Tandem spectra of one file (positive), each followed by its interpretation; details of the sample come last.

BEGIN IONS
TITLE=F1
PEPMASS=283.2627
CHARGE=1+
81.070 80 C6H9+
83.086 100 C6H11+
85.102 63 C6H13+
93.070 46 C7H9+
95.086 86 C7H11+
97.065 48 C6H9O+
97.102 90 C7H13+
107.086 56 C8H11+
109.101 52 C8H13+
111.081 34 C7H11O+
111.117 36 C8H15+
121.101 76 C9H13+
123.117 26 C9H15+
125.096 40 C8H13O+
135.117 84 C10H15+
139.112 45 C9H15O+
149.132 72 C11H17+
153.127 37 C10H17O+
163.148 46
177.164 35
247.242 73
265.252 41
END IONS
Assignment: The ion is C18H35O2+. RT 413 s.

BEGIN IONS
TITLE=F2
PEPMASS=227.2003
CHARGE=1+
81.070 57 C6H9+
83.086 100 C6H11+
85.103 23
93.071 31
95.086 79 C7H11+
97.066 24
97.102 77 C7H13+
107.086 43 C8H11+
109.101 60 C8H13+
111.082 20
111.117 48 C8H15+
121.101 51 C9H13+
123.119 18
125.098 24
125.134 17
135.119 65
139.113 18
149.132 31 C11H17+
153.128 11 C10H17O+
191.180 65 C14H23+
209.190 47 C14H25O+
227.204 27 C14H27O2+ precursor
END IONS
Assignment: Likely formula C14H26O2 ([M+H]+, ion C14H27O2+). RT 413 s.
Chance of each structure: delta-Tetradecalactone, CCCCCCCCCC1CCCC(=O)O1 as [M+H]+, p=23%; gamma-Tetradecalactone, CCCCCCCCCCC1CCC(=O)O1 as [M+H]+, p=7%; hydroxytetradecanoate, CCCCCCCCCCCC(O)CC(=O)O as [M+H-H2O]+, p=6%; something else, p=64%

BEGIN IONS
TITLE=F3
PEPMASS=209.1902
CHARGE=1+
81.071 42 C6H9+
83.087 39
85.102 42 C6H13+
93.071 36
95.086 79 C7H11+
97.102 12 C7H13+
105.035 12
107.086 41 C8H11+
109.101 59 C8H13+
117.961 35
121.101 45 C9H13+
123.118 20 C9H15+
125.098 30
135.117 45 C10H15+
135.971 12
149.061 18
149.134 13
164.116 11
168.078 11
191.182 51
192.104 34
209.190 100 C14H25O+ precursor
END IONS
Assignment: The ion is C14H25O+. RT 415 s.

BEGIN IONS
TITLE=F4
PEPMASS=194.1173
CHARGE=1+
81.071 3 C6H9+
89.061 3
93.071 2
95.086 4 C7H11+
107.049 4 C7H7O+
107.087 1
109.103 3
113.965 3
121.101 3 C9H13+
125.965 1
131.976 2
135.044 52 C8H7O2+
135.119 2
136.048 5
138.068 3
149.963 3
172.980 2
174.130 2
177.166 3
194.118 100 C11H16NO2+ precursor
END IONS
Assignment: The ion is C11H16NO2+. RT 418 s.

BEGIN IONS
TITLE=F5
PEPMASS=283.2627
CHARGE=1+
81.070 77 C6H9+
83.086 100 C6H11+
85.102 60 C6H13+
93.070 43 C7H9+
95.086 90 C7H11+
97.065 39 C6H9O+
97.102 89 C7H13+
107.086 54 C8H11+
109.101 53 C8H13+
111.081 33 C7H11O+
111.117 35 C8H15+
121.101 72 C9H13+
123.117 26 C9H15+
125.096 39 C8H13O+
135.117 77 C10H15+
139.112 38 C9H15O+
149.132 65 C11H17+
153.127 31 C10H17O+
163.148 44
177.164 29
247.242 75
265.252 41
END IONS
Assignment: The ion is C18H35O2+. RT 419 s.

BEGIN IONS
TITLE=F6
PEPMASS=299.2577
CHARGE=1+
81.070 69 C6H9+
83.086 93 C6H11+
85.102 21 C6H13+
95.086 83 C7H11+
97.102 100 C7H13+
99.081 25 C6H11O+
107.086 24 C8H11+
109.101 67 C8H13+
111.117 49 C8H15+
121.101 32 C9H13+
123.117 39 C9H15+
127.112 33 C8H15O+
133.101 33 C10H13+
135.117 22 C10H15+
141.127 27 C9H17O+
147.119 27
149.134 22
161.135 22
245.226 40 C18H29+
253.252 23
263.236 40
299.258 70 C18H35O3+ precursor
END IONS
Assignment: The ion is C18H35O3+. RT 422 s.

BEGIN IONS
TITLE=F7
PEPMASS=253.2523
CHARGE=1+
81.070 79 C6H9+
83.087 72
85.029 17
85.102 20 C6H13+
93.071 19 C7H9+
95.086 100 C7H11+
97.102 64 C7H13+
99.082 17
107.087 23
109.101 70 C8H13+
111.117 23 C8H15+
121.101 29 C9H13+
123.117 39 C9H15+
133.101 15
135.117 32 C10H15+
137.132 18 C10H17+
141.129 17
149.134 26
163.148 16
217.195 16
219.214 27
253.256 16 C17H33O+ precursor
END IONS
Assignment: The ion is C17H33O+. RT 423 s.
Chance of each structure: Methyl hexadecanoate, CCCCCCCCCCCCCCCC(=O)OC as [M+H-H2O]+, p=6%; FA 17:0, CCCCCCCCCCCCCCCCC(=O)O as [M+H-H2O]+, p=6%; heptadec-10-en-2-one, CCCCCCC=CCCCCCCCC(C)=O as [M+H]+, p=5%; 4-hydroxyheptadecan-6-one, CCCCCCCCCCCC(=O)CC(O)CCC as [M+H-H2O]+, p=4%; something else, p=79%

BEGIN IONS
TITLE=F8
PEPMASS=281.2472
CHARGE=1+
81.070 95 C6H9+
83.086 67 C6H11+
85.102 32 C6H13+
93.070 22 C7H9+
95.086 100 C7H11+
97.102 66 C7H13+
107.086 26 C8H11+
109.101 55 C8H13+
111.117 26 C8H15+
119.087 13
121.101 32 C9H13+
123.117 34 C9H15+
133.101 18 C10H13+
135.117 25 C10H15+
137.134 16
141.127 16 C9H17O+
147.117 13 C11H15+
149.132 25 C11H17+
155.143 20 C10H19O+
163.148 15 C12H19+
245.226 17
247.246 19
END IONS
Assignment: The ion is C18H33O2+. Class: Fatty Acyls. RT 428 s.

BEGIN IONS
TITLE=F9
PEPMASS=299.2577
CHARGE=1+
81.070 84 C6H9+
83.086 71 C6H11+
85.102 26 C6H13+
95.086 100 C7H11+
97.102 79 C7H13+
107.086 22 C8H11+
109.101 63 C8H13+
111.117 41 C8H15+
119.086 17 C9H11+
121.103 26
123.117 36 C9H15+
133.103 28
137.132 22 C10H17+
141.129 33
147.119 26
155.143 46 C10H19O+
161.135 20
245.226 42
253.252 19 C17H33O+
263.237 40
281.247 20
299.258 38 C18H35O3+ precursor
END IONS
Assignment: The ion is C18H35O3+. RT 428 s.

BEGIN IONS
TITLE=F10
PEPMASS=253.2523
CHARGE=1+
81.071 90 C6H9+
83.086 76 C6H11+
85.102 32 C6H13+
93.070 24 C7H9+
95.086 100 C7H11+
97.102 62 C7H13+
107.087 21
109.101 73 C8H13+
111.118 28
121.103 33
123.117 54 C9H15+
135.117 28 C10H15+
137.134 24
149.133 23
155.145 17
173.135 18
195.138 27
197.120 20
217.198 18
219.211 28 C16H27+
237.224 16
253.253 23 C17H33O+ precursor
END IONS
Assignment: The ion is C17H33O+. RT 429 s.
Chance of each structure: Methyl hexadecanoate, CCCCCCCCCCCCCCCC(=O)OC as [M+H-H2O]+, p=6%; FA 17:0, CCCCCCCCCCCCCCCCC(=O)O as [M+H-H2O]+, p=6%; heptadec-10-en-2-one, CCCCCCC=CCCCCCCCC(C)=O as [M+H]+, p=5%; 4-hydroxyheptadecan-6-one, CCCCCCCCCCCC(=O)CC(O)CCC as [M+H-H2O]+, p=4%; something else, p=79%

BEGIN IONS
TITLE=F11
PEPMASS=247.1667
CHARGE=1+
81.070 3
93.070 2
95.086 5 C7H11+
107.086 3
109.102 2
119.086 2
121.101 3
123.117 2
124.087 100 C6H10N3+
125.091 8
133.101 2
135.117 3
148.087 4
159.117 2
173.132 3
189.114 2
189.164 2
229.195 12
230.198 3
247.168 5 C12H19N6+ precursor
END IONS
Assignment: The ion is C12H19N6+. RT 431 s.

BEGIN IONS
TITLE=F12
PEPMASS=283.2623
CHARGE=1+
81.070 83 C6H9+
83.087 87
85.102 46 C6H13+
93.071 39
95.086 100 C7H11+
97.065 29 C6H9O+
97.102 87 C7H13+
107.087 53
109.102 70 C8H13+
111.081 28 C7H11O+
111.118 37
121.101 63 C9H13+
123.117 41 C9H15+
125.096 29 C8H13O+
135.119 71
139.112 28 C9H15O+
149.133 52 C11H17+
153.130 23
163.148 40
177.166 24
247.242 63 C18H31+
265.252 30
END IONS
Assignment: The ion is C18H35O2+. RT 433 s.

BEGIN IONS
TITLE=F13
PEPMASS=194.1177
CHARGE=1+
81.071 2
83.086 1
89.061 2
93.071 2
95.087 3
107.050 3 C7H7O+
107.087 2
109.077 1
109.103 2
110.073 2
113.965 2
131.976 2
135.044 48 C8H7O2+
135.119 2
136.048 4
138.066 3
149.133 1
149.964 3
151.100 2
153.115 2
172.978 3
194.117 100 C11H16NO2+ precursor
END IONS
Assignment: The ion is C11H16NO2+. RT 442 s.

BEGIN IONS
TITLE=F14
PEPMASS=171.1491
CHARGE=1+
83.087 15
85.077 4 C4H9N2+
89.071 74 C3H9N2O+
90.905 3
93.071 2
95.087 2
97.103 8
107.087 5 C8H11+
109.066 2
109.103 4
111.082 4 C7H11O+
111.093 4
113.108 9 C6H13N2+
125.098 5
130.063 3
130.967 2
131.932 5
148.979 6
149.942 15
153.093 4
154.134 7
171.149 100 C9H19N2O+ precursor
END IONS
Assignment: Likely formula C9H18N2O ([M+H]+, ion C9H19N2O+). RT 443 s.

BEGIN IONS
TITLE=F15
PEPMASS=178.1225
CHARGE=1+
81.071 1
88.023 4
91.055 11 C7H7+
93.071 1
94.066 1
95.061 7
95.087 3
97.077 1
102.949 2
110.073 3
116.973 1
119.049 45 C8H7O+
120.055 4
121.066 3 C8H9O+
136.078 1
136.089 5 C9H12O+•
137.084 25 C8H11NO+•
138.103 1
139.099 1
155.975 13
161.084 1
178.122 100 C11H16NO+ precursor
END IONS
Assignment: The ion is C11H16NO+. RT 445 s.
Chance of each structure for C11H16NO [M]+: trimethyl-(4-methylbenzoyl)azanium, Cc1ccc(C(=O)[N+](C)(C)C)cc1, p=7%; (2-formylphenyl)methyl-trimethylazanium, C[N+](C)(C)Cc1ccccc1C=O, p=6%; [(E)-2-(4-hydroxyphenyl)ethenyl]-trimethylazanium, C[N+](C)(C)C=Cc1ccc(O)cc1, p=5%; something else, p=82%

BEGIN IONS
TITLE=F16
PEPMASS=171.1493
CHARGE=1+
81.071 2
83.086 16 C6H11+
89.071 70 C3H9N2O+
90.905 4
93.071 3
95.087 3 C7H11+
97.102 7 C7H13+
107.087 4
109.103 5
111.082 3 C7H11O+
111.092 6 C6H11N2+
113.072 2
113.107 9 C6H13N2+
125.096 7 C8H13O+
130.062 2
131.931 2
135.118 3
148.979 5
149.942 13
153.093 4
154.136 5
171.149 100 C9H19N2O+ precursor
END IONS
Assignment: Likely formula C9H18N2O ([M+H]+, ion C9H19N2O+). RT 450 s.

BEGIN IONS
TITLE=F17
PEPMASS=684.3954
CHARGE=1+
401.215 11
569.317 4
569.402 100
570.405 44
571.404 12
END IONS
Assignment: Unassigned. RT 452 s.

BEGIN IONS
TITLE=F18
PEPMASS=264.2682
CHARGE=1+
81.071 58 C6H9+
83.086 37 C6H11+
85.102 60 C6H13+
93.070 45 C7H9+
95.086 77 C7H11+
97.103 44
107.086 37 C8H11+
109.102 51 C8H13+
110.097 23 C7H12N+
121.103 47
123.117 23 C9H15+
124.114 34
135.117 43 C10H15+
138.130 43
149.133 34 C11H17+
152.143 69 C10H18N+
166.161 71
180.175 78 C12H22N+
194.190 63 C13H24N+
208.206 50 C14H26N+
247.242 55
264.268 100 C18H34N+ precursor
END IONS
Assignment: Likely formula C18H33N ([M+H]+, ion C18H34N+). Class: Organonitrogen compounds. RT 452 s.
Chance of each structure for C18H33N [M+H]+: octadec-10-enenitrile, CCCCCCCC=CCCCCCCCCC#N, p=30%; something else, p=70%

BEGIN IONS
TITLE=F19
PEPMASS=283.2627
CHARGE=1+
81.070 81 C6H9+
83.086 100 C6H11+
85.102 62 C6H13+
93.070 47 C7H9+
95.086 94 C7H11+
97.065 41 C6H9O+
97.102 94 C7H13+
107.086 55 C8H11+
109.101 61 C8H13+
111.081 31 C7H11O+
111.117 39 C8H15+
121.101 73 C9H13+
123.117 27 C9H15+
125.096 34 C8H13O+
135.117 82 C10H15+
139.112 42 C9H15O+
149.132 69 C11H17+
153.127 31 C10H17O+
163.148 46
177.164 31
247.242 79
265.252 40
END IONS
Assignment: The ion is C18H35O2+. RT 459 s.

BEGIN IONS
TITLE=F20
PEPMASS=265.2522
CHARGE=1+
81.070 38 C6H9+
83.086 35 C6H11+
85.102 7 C6H13+
93.070 15 C7H9+
95.086 51 C7H11+
97.065 7 C6H9O+
97.102 34 C7H13+
98.986 8
107.086 16 C8H11+
109.101 36 C8H13+
111.117 19 C8H15+
121.101 33 C9H13+
123.117 17 C9H15+
135.117 29 C10H15+
137.134 8
149.132 24 C11H17+
151.148 7 C11H19+
163.148 15 C12H19+
177.166 8
247.242 43
248.245 10
265.252 100 C18H33O+ precursor
END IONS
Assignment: The ion is C18H33O+. RT 459 s.

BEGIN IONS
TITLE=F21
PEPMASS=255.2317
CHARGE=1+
81.070 87 C6H9+
83.086 100 C6H11+
85.102 39 C6H13+
88.076 52
93.070 37 C7H9+
95.086 79 C7H11+
97.065 36 C6H9O+
97.102 100 C7H13+
102.093 28
107.087 46
109.102 54 C8H13+
111.081 26 C7H11O+
111.117 35 C8H15+
121.101 64 C9H13+
123.118 34
125.096 36 C8H13O+
135.119 63
139.113 28
149.132 57
163.150 33
219.211 71 C16H27+
237.225 52
END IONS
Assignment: The ion is C16H31O2+. Class: Fatty Acyls. RT 460 s.

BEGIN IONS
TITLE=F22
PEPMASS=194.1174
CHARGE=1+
81.071 3
89.061 3
93.071 2
95.086 4 C7H11+
107.051 4
107.087 2
109.103 2
110.073 2
111.093 2
112.089 2
113.965 2
135.044 51 C8H7O2+
135.118 3
136.049 6
136.089 2
138.068 3
149.963 3
151.100 3
153.115 3
172.980 3
177.166 3
194.117 100 C11H16NO2+ precursor
END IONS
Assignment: The ion is C11H16NO2+. RT 461 s.
Chance of each structure for C11H16NO2 [M]+: (4-carboxyphenyl)methyl-trimethylazanium, C[N+](C)(C)Cc1ccc(C(=O)O)cc1, p=9%; C[N+](C)(C)CC(=O)c1ccc(O)cc1 (in silico), p=5%; something else, p=86%

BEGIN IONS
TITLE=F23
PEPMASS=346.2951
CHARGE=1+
81.071 38
83.086 40 C6H11+
85.102 31 C6H13+
95.086 37 C7H11+
97.102 42 C7H13+
107.087 26
109.101 28 C8H13+
121.103 31
125.098 19
135.117 31 C10H15+
139.112 20 C9H15O+
149.133 40 C11H17+
153.127 22 C10H17O+
163.150 30
167.144 20 C11H19O+
174.128 27 C12H16N+
177.164 20 C13H21+
247.246 81
248.245 19
265.253 100 C18H33O+
266.256 25
283.268 46
END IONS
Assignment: The ion is C19H40NO4+. RT 464 s.

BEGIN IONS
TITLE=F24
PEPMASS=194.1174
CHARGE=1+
89.061 3
95.087 3
107.051 4
107.087 2 C8H11+
109.102 2
111.081 2 C7H11O+
111.093 3
112.088 2
113.965 2
121.103 2
125.966 2
135.044 50 C8H7O2+
135.118 3
136.047 5
136.089 3
138.066 5
149.964 3
151.100 3
153.115 3
172.980 3
177.167 2
194.117 100 C11H16NO2+ precursor
END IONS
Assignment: The ion is C11H16NO2+. RT 467 s.

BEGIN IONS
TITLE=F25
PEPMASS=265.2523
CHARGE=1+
81.070 59 C6H9+
83.086 45 C6H11+
85.103 11
93.071 14 C7H9+
95.086 71 C7H11+
97.066 11
97.102 41 C7H13+
98.985 29
107.087 21
109.101 51 C8H13+
111.117 20 C8H15+
121.101 33 C9H13+
123.117 23 C9H15+
135.117 33 C10H15+
137.134 10 C10H17+
149.134 22
151.150 13
163.148 17 C12H19+
177.166 12
220.906 21
247.242 44 C18H31+
265.252 100 C18H33O+ precursor
END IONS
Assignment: The ion is C18H33O+. RT 472 s.

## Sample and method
Instrument: Q Exactive
Preparation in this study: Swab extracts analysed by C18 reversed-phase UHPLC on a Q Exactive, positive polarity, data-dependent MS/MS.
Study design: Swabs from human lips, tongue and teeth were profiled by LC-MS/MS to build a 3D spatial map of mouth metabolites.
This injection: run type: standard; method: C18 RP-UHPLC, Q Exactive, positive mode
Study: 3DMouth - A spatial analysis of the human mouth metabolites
Tags: Human, Swab, Mouth, Teeth
